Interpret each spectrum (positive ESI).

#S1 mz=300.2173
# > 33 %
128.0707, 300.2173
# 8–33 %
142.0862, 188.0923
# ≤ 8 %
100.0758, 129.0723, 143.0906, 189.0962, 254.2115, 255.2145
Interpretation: Likely formula C16H29NO4 ([M+H]+, ion C16H30NO4+). Class: Carboxylic acids and derivatives. RT 2.8 min.
Ranked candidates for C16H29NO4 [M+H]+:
4-(2-ethylhexoxy)-4-oxo-2-pyrrolidin-1-ylbutanoic acid, CCCCC(CC)COC(=O)CC(C(=O)O)N1CCCC1 (0.22)
CCCCC(CC)COC(=O)CCN1CCCC1C(=O)O (in silico) (0.08)
other (0.70)
Peak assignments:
m/z 128.0707 C6H10NO2+ (loss of C10H20O2)
m/z 142.0862 C7H12NO2+ (loss of C9H18O2)
m/z 188.0923 C8H14NO4+ (loss of C8H16)
m/z 254.2115 C15H28NO2+ (loss of CH2O2)
m/z 300.2173 precursor

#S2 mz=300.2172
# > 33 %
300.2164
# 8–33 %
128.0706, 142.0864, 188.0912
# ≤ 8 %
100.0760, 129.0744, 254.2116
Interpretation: Likely formula C16H29NO4 ([M+H]+, ion C16H30NO4+). Class: Carboxylic acids and derivatives. RT 2.8 min.
Ranked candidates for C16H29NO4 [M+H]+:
4-(2-ethylhexoxy)-4-oxo-2-pyrrolidin-1-ylbutanoic acid, CCCCC(CC)COC(=O)CC(C(=O)O)N1CCCC1 (0.22)
CCCCC(CC)COC(=O)CCN1CCCC1C(=O)O (in silico) (0.08)
other (0.70)
Peak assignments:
m/z 128.0706 C6H10NO2+ (loss of C10H20O2)
m/z 142.0864 C7H12NO2+ (loss of C9H18O2)
m/z 188.0912 C8H14NO4+ (loss of C8H16)
m/z 254.2116 C15H28NO2+ (loss of CH2O2)
m/z 300.2164 precursor

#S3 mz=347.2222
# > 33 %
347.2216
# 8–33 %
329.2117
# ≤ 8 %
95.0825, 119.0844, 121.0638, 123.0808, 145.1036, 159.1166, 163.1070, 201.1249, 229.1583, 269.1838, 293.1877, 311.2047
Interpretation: Ion formula C21H31O4+; adduct and structure open. RT 2.8 min.
Ranked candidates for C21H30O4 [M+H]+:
Corticosterone, CC12CCC(=O)C=C1CCC1C2C(O)CC2(C)C(C(=O)CO)CCC12 (0.11)
CC12CCC(=O)CC1=CCC1C2C(O)CC2(C)C(C(=O)CO)CCC12 (0.07)
pachyclavulariolide C, COC12CC(C)=CCCC3(C)C4CCC(C)(O4)C3CC1=C(C)C(=O)O2 (0.04)
CC12CCC(O)CC1=CCC1C2C(=O)CC2(C)C(C(=O)CO)CCC12 (0.04)
other (0.74)
Peak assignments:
m/z 119.0844 C9H11+
m/z 121.0638 C8H9O+
m/z 123.0808 C8H11O+
m/z 159.1166 C12H15+ (loss of C9H16O4)
m/z 229.1583 C16H21O+ (loss of C5H10O3)
m/z 293.1877 C21H25O+ (loss of 3 H2O)
m/z 329.2117 C21H29O3+ (loss of H2O)
m/z 347.2216 precursor

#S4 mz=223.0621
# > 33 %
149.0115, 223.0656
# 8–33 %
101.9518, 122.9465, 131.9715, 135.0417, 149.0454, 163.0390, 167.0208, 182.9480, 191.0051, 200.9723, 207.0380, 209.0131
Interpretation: Unknown. RT 3.0 min.

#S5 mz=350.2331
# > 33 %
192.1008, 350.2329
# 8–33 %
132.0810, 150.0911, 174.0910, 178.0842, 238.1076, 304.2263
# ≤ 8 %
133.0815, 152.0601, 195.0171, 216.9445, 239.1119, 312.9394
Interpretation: Ion formula C20H32NO4+; adduct and structure open. RT 3.1 min.
Ranked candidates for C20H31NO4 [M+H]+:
CC(C)(C)OC(=O)CCNC(Cc1ccccc1)C(=O)OC(C)(C)C (0.10)
other (0.90)
Peak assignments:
m/z 132.0810 C9H10N+
m/z 150.0911 C9H12NO+
m/z 174.0910 C11H12NO+ (loss of C9H20O3)
m/z 192.1008 C11H14NO2+ (loss of C9H18O2)
m/z 238.1076 C12H16NO4+ (loss of C8H16)
m/z 304.2263 C19H30NO2+ (loss of CH2O2)
m/z 350.2329 precursor

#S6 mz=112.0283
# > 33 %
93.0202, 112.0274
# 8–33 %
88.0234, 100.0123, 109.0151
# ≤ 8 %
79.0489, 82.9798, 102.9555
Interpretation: Not annotated. RT 3.3 min.

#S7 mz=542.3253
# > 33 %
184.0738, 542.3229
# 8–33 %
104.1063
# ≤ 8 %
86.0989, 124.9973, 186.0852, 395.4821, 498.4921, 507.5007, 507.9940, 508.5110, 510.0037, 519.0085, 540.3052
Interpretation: LPC 20:5, C28H48NO7P, [M+H]+; lysophosphatidylcholine by its class-specific fragments. RT 3.8 min.
Peak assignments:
m/z 104.1063 C5H14NO+
m/z 542.3229 precursor

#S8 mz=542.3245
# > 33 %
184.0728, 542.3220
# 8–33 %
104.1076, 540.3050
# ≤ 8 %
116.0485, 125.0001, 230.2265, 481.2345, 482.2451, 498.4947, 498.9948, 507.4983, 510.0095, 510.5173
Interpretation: Lipid: LPC 20:5 (C28H48NO7P, [M+H]+). RT 3.8 min.
Peak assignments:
m/z 104.1076 C5H14NO+
m/z 116.0485 C8H6N+
m/z 125.0001 C2H6O4P+
m/z 184.0728 C5H15NO4P+
m/z 542.3220 precursor

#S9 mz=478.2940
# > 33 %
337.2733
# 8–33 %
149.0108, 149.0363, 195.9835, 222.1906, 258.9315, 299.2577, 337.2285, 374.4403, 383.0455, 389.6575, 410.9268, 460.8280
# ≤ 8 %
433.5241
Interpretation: Lipid: LPE 18:2 (C23H44NO7P, [M+H]+). RT 4.0 min.
Peak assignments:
m/z 149.0363 C5H10O3P+
m/z 299.2577 C18H35O3+ (loss of C5H10NO4P)
m/z 337.2733 C21H37O3+ (loss of C2H8NO4P)

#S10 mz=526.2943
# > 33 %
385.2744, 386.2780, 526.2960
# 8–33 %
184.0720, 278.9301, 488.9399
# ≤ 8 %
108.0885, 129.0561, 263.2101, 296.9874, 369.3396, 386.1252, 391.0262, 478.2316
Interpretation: Level 4: C27H45NO7P+. RT 4.0 min.
Peak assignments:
m/z 184.0720 C5H15NO4P+
m/z 385.2744 C25H37O3+ (loss of C2H8NO4P)
m/z 478.2316 C25H37NO6P+ (loss of C2H8O)
m/z 526.2960 precursor

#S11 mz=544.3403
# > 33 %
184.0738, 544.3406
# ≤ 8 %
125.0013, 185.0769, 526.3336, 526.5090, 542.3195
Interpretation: Likely formula C28H50NO7P ([M+H]+, ion C28H51NO7P+). RT 4.1 min.

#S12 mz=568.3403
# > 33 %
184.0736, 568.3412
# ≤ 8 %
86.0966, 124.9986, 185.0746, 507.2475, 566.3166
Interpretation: Ion formula C30H51NO7P+; adduct and structure open. RT 4.1 min.
Peak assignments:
m/z 124.9986 C2H6O4P+
m/z 184.0736 C5H15NO4P+
m/z 568.3412 precursor

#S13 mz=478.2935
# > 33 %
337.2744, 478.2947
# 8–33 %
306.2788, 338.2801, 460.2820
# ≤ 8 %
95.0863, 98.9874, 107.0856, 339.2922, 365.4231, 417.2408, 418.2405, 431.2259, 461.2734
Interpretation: Fragments are those of a lysophosphatidylethanolamine. Mass fits LPE 18:2, C23H44NO7P, as [M+H]+. RT 4.1 min.
Peak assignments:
m/z 107.0856 C8H11+
m/z 306.2788 C20H36NO+ (loss of C3H9O6P)
m/z 337.2744 C21H37O3+ (loss of C2H8NO4P)
m/z 417.2408 C21H38O6P+ (loss of C2H7NO)
m/z 460.2820 C23H43NO6P+ (loss of H2O)
m/z 478.2947 precursor

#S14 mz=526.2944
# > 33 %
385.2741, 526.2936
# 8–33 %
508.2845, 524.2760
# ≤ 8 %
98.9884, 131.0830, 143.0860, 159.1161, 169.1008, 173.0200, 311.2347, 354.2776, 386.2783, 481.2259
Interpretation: Fragments are those of a lysophosphatidylethanolamine. Mass fits LPE 22:6, C27H44NO7P, as [M+H]+. RT 4.1 min.
Peak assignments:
m/z 143.0860 C11H11+
m/z 159.1161 C12H15+
m/z 169.1008 C13H13+
m/z 173.0200 C3H10O6P+
m/z 385.2741 C25H37O3+ (loss of C2H8NO4P)
m/z 526.2936 precursor

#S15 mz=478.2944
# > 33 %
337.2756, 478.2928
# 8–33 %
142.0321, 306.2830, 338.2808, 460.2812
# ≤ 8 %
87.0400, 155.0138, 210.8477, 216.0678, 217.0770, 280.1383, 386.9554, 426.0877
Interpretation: Lipid: LPE 18:2 (C23H44NO7P, [M+H]+). RT 4.1 min.
Peak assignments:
m/z 460.2812 C23H43NO6P+ (loss of H2O)
m/z 478.2928 precursor

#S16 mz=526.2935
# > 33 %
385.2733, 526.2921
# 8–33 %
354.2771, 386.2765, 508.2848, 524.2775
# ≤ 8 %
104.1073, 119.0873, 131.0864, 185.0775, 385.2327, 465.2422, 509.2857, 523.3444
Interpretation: lysophosphatidylethanolamine; LPE 22:6; C27H44NO7P; [M+H]+. RT 4.1 min.
Peak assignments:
m/z 385.2327 C17H38O7P+ (loss of C10H7N)
m/z 385.2733 C25H37O3+ (loss of C2H8NO4P)
m/z 526.2921 precursor

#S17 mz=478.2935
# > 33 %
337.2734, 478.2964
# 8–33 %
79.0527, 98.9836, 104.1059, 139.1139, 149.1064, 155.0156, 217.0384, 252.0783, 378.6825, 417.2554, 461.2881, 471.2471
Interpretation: Fragments are those of a lysophosphatidylethanolamine. Mass fits LPE 18:2, C23H44NO7P, as [M+H]+. RT 4.1 min.
Peak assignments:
m/z 98.9836 H4O4P+
m/z 337.2734 C21H37O3+ (loss of C2H8NO4P)
m/z 478.2964 precursor

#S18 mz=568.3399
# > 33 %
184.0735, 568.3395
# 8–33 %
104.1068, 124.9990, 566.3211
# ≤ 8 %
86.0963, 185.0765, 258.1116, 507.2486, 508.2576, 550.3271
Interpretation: Fragments are those of a lysophosphatidylcholine. Mass fits LPC 22:6, C30H50NO7P, as [M+H]+. RT 4.2 min.
Peak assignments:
m/z 104.1068 C5H14NO+
m/z 124.9990 C2H6O4P+
m/z 184.0735 C5H15NO4P+
m/z 568.3395 precursor

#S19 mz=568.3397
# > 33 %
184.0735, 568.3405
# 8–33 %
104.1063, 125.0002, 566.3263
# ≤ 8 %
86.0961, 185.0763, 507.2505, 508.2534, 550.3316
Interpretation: Lipid: LPC 22:6 (C30H50NO7P, [M+H]+). RT 4.2 min.
Peak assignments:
m/z 86.0961 C5H12N+
m/z 104.1063 C5H14NO+
m/z 125.0002 C2H6O4P+
m/z 184.0735 C5H15NO4P+
m/z 568.3405 precursor

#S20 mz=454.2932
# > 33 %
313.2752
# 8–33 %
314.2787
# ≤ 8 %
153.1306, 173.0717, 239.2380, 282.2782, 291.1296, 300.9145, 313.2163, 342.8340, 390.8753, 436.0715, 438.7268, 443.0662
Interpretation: Fragments are those of a lysophosphatidylethanolamine. Mass fits LPE 16:0, C21H44NO7P, as [M+H]+. RT 4.2 min.
Peak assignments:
m/z 282.2782 C18H36NO+ (loss of C3H9O6P)

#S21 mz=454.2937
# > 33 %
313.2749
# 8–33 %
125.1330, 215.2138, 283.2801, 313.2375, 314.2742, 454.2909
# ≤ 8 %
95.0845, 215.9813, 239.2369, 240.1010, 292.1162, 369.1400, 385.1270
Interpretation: LPE 16:0, C21H44NO7P, [M+H]+; lysophosphatidylethanolamine by its class-specific fragments. RT 4.2 min.
Peak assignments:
m/z 95.0845 C7H11+
m/z 125.1330 C9H17+
m/z 239.2369 C16H31O+
m/z 313.2375 C18H33O4+ (loss of C3H12NO3P)
m/z 454.2909 precursor

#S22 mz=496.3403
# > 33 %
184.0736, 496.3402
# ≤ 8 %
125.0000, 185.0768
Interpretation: Ion formula C24H51NO7P+; adduct and structure open. RT 4.3 min.
Peak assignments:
m/z 125.0000 C2H6O4P+
m/z 184.0736 C5H15NO4P+
m/z 496.3402 precursor

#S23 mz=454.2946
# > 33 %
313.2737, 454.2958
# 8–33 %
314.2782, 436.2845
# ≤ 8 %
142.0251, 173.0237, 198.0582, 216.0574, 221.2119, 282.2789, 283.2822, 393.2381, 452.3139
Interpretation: C28H40NO4+ fits the precursor and fragments; [M+H]+ of C28H39NO4. Structure not assigned. RT 4.4 min.
Peak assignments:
m/z 393.2381 C26H33O3+ (loss of C2H7NO)
m/z 436.2845 C28H38NO3+ (loss of H2O)
m/z 454.2958 precursor

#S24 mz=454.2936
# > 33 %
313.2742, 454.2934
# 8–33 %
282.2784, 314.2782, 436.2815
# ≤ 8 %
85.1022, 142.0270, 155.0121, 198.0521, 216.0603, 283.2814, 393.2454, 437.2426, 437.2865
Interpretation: Level 3: LPE 16:0 | C21H44NO7P | [M+H]+. RT 4.4 min.
Peak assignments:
m/z 282.2784 C18H36NO+ (loss of C3H9O6P)
m/z 313.2742 C19H37O3+ (loss of C2H8NO4P)
m/z 436.2815 C21H43NO6P+ (loss of H2O)
m/z 454.2934 precursor

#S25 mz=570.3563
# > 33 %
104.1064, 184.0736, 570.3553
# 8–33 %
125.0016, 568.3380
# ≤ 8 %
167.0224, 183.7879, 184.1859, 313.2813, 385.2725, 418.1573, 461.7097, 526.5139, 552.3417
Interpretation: Fragments are those of a lysophosphatidylcholine. Mass fits LPC 22:5, C30H52NO7P, as [M+H]+. RT 4.4 min.
Peak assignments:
m/z 104.1064 C5H14NO+
m/z 184.0736 C5H15NO4P+
m/z 385.2725 C25H37O3+ (loss of C5H16NO4P)
m/z 552.3417 C30H51NO6P+ (loss of H2O)
m/z 570.3553 precursor

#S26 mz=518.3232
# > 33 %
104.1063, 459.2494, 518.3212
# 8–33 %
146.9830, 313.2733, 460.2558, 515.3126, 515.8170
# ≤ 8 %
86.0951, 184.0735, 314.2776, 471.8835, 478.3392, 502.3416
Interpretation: C24H50NO7P, [M+Na]+: LPC 16:0 or an isomer (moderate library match). RT 4.4 min.
Peak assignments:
m/z 86.0951 C5H12N+
m/z 104.1063 C5H14NO+
m/z 146.9830 C4H4O4P+
m/z 313.2733 C19H37O3+
m/z 459.2494 C21H41NaO7P+ (loss of C3H9N)
m/z 518.3212 precursor

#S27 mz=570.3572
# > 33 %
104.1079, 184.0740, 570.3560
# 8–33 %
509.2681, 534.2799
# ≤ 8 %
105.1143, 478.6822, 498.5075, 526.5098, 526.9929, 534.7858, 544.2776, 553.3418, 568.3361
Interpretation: [M+H]+ of LPC 22:5, C30H52NO7P (rule-based lipid annotation). RT 4.6 min.
Peak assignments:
m/z 184.0740 C12H10NO+
m/z 570.3560 precursor

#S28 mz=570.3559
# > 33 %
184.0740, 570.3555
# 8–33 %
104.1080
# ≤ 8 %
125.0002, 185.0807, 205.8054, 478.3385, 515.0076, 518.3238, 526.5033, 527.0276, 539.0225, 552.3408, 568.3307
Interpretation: lysophosphatidylcholine; LPC 22:5; C30H52NO7P; [M+H]+. RT 4.6 min.
Peak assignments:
m/z 125.0002 C2H6O4P+
m/z 184.0740 C12H10NO+
m/z 185.0807 C9H13O4+
m/z 518.3238 C26H49NO7P+ (loss of C4H4)
m/z 552.3408 C30H51NO6P+ (loss of H2O)
m/z 570.3555 precursor

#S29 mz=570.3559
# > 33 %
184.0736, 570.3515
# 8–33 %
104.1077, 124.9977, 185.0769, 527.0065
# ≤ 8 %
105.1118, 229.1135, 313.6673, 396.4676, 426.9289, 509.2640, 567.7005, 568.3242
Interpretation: Fragments are those of a lysophosphatidylcholine. Mass fits LPC 22:5, C30H52NO7P, as [M+H]+. RT 4.6 min.

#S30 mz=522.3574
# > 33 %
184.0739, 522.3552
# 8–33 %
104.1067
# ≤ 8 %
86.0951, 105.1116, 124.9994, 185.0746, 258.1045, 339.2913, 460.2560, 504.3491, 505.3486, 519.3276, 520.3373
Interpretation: LPC 18:1, C26H52NO7P, [M+H]+; lysophosphatidylcholine by its class-specific fragments. RT 4.7 min.
Peak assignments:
m/z 86.0951 C5H12N+
m/z 104.1067 C5H14NO+
m/z 124.9994 C2H6O4P+
m/z 184.0739 C12H10NO+
m/z 522.3552 precursor

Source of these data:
Source: Mus musculus
Instrument: Bruker impact HD (Q-TOF)
Study design: Untargeted metabolomics of maternal and fetal samples from mice at embryonic day 15.5 in a maternal immune stimulation (MIA) pregnancy model.
Time: embryonic day 15.5
Dataset: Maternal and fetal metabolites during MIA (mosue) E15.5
